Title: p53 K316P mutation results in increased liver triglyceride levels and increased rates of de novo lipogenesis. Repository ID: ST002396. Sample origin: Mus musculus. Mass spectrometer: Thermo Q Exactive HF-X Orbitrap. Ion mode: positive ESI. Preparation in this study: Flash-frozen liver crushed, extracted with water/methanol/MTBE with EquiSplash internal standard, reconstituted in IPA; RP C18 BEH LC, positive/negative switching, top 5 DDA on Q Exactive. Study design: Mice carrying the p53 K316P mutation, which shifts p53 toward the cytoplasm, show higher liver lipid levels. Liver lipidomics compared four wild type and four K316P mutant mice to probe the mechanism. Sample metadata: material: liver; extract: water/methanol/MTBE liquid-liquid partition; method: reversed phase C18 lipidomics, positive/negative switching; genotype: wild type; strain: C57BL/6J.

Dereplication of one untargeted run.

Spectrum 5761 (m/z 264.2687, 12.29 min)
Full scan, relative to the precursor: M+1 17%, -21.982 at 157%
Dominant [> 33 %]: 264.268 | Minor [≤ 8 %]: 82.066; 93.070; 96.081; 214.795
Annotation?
The ion is C18H34N+. Possibly formed in the source.
Peak assignments: m/z 264.268 C18H34N+ precursor; m/z 96.081 C6H10N+; m/z 93.070 C7H9+; m/z 82.066 C5H8N+

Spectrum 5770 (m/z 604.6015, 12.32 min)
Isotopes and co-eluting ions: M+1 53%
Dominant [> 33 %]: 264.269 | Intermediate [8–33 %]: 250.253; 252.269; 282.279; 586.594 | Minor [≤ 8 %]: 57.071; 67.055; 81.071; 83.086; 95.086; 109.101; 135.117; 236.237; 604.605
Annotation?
Cer 18:1;O2/22:0, C40H79NO3, [M+H-H2O]+; ceramide by its class-specific fragments.
Peak assignments: m/z 604.605 C40H78NO2+ precursor; m/z 586.594 C40H76NO+; m/z 282.279 C18H36NO+; m/z 264.269 C18H34N+; m/z 252.269 C17H34N+; m/z 250.253 C17H32N+; m/z 109.101 C8H13+; m/z 95.086 C7H11+; m/z 83.086 C6H11+; m/z 81.071 C6H9+; m/z 67.055 C5H7+

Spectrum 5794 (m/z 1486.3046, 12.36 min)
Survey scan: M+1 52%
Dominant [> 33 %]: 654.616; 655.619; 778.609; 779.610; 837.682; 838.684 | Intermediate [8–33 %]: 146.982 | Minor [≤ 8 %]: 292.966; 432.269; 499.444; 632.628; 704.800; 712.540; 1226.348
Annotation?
Unknown.

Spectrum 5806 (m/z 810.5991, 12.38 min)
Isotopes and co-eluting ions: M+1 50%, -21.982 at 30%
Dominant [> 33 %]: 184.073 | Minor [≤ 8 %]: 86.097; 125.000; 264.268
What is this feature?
Level 3: PC 38:4 | C46H84NO8P | [M+H]+. Sum composition; the individual chains are not resolved.
Peak assignments: m/z 184.073 C5H15NO4P+; m/z 86.097 C5H12N+

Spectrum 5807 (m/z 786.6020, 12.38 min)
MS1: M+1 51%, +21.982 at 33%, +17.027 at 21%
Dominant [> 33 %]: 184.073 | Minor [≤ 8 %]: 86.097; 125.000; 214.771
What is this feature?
Lipid: PC 36:2 (C44H84NO8P, [M+H]+).
Peak assignments: m/z 184.073 C5H15NO4P+; m/z 86.097 C5H12N+
